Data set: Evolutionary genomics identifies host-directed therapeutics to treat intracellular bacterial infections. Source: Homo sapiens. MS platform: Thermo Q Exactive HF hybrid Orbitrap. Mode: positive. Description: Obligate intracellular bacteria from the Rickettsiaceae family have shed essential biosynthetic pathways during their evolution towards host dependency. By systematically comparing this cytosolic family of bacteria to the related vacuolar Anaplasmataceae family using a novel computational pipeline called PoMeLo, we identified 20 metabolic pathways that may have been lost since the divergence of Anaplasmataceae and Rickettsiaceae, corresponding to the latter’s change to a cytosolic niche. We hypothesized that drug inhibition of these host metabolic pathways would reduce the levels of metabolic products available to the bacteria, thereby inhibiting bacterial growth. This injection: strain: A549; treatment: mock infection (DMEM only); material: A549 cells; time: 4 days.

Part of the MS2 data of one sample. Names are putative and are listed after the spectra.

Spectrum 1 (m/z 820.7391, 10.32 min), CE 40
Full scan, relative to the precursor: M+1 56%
57.071 (989) C4H9+; 67.055 (800) C5H7+; 69.071 (601) C5H9+; 71.086 (592) C5H11+; 79.055 (343) C6H7+; 81.071 (895) C6H9+; 83.086 (407) C6H11+; 85.102 (308) C6H13+; 93.071 (344) C7H9+; 95.086 (911) C7H11+; 109.102 (365) C8H13+; 121.102 (335) C9H13+; 521.457 (363); 523.474 (1000); 547.474 (668); 549.489 (967); 575.506 (335) C37H67O4+; 577.519 (258)
Spectrum 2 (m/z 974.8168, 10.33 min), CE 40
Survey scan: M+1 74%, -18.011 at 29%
69.071 (472) C5H9+; 79.055 (654) C6H7+; 81.071 (1000) C6H9+; 83.086 (269) C6H11+; 91.055 (723) C7H7+; 93.071 (639) C7H9+; 95.086 (825) C7H11+; 105.071 (365) C8H9+; 107.086 (292) C8H11+; 109.102 (340) C8H13+; 117.070 (258) C9H9+; 119.086 (272) C9H11+; 121.102 (344) C9H13+; 131.086 (297) C10H11+; 135.117 (206) C10H15+; 629.551 (960); 649.521 (235) C43H69O4+; 675.535 (263)
Spectrum 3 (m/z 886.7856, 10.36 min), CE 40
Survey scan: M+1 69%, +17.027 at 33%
67.055 (877) C5H7+; 69.071 (688) C5H9+; 79.055 (362) C6H7+; 81.071 (1000) C6H9+; 83.086 (442) C6H11+; 93.071 (426) C7H9+; 95.086 (920) C7H11+; 97.102 (271) C7H13+; 107.086 (219) C8H11+; 109.102 (343) C8H13+; 121.102 (342) C9H13+; 135.117 (230) C10H15+; 573.490 (254); 575.505 (301); 587.504 (741); 589.520 (632); 601.520 (562); 615.536 (667)
Spectrum 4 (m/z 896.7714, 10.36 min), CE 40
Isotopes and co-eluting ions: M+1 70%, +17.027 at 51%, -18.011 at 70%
67.055 (429) C5H7+; 69.071 (194) C5H9+; 71.086 (337) C5H11+; 79.055 (271) C6H7+; 81.071 (419) C6H9+; 83.086 (157) C6H11+; 85.102 (171) C6H13+; 91.055 (384) C7H7+; 93.071 (222) C7H9+; 95.086 (412) C7H11+; 105.071 (185) C8H9+; 109.102 (165) C8H13+; 119.086 (112) C9H11+; 129.070 (105) C10H9+; 131.086 (151) C10H11+; 313.275 (121); 551.505 (1000); 623.505 (424)
Spectrum 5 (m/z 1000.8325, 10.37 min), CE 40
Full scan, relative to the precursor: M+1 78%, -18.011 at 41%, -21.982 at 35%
79.055 (771) C6H7+; 81.071 (922) C6H9+; 83.086 (291) C6H11+; 88.113 (376); 91.055 (1000) C7H7+; 93.071 (747) C7H9+; 95.086 (677) C7H11+; 105.071 (584) C8H9+; 107.086 (404) C8H11+; 109.102 (305) C8H13+; 117.070 (335) C9H9+; 119.086 (322) C9H11+; 121.102 (410) C9H13+; 131.086 (332) C10H11+; 133.102 (223) C10H13+; 145.102 (236) C11H13+; 627.536 (425); 677.553 (228) C45H73O4+

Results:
1 (820.7391): [M+NH4]+ of TG 48:2, C51H94O6 (rule-based lipid annotation).
2 (974.8168): Ion formula C63H108NO6+; adduct and structure open. Likely class: Glycerolipids.
3 (886.7856): [M+NH4]+ of TG 53:4, C56H100O6 (rule-based lipid annotation).
4 (896.7714): Lipid: TG 54:6 (C57H98O6, [M+NH4]+).
5 (1000.8325): Ion formula C65H110NO6+; adduct and structure open. Likely class: Glycerolipids.
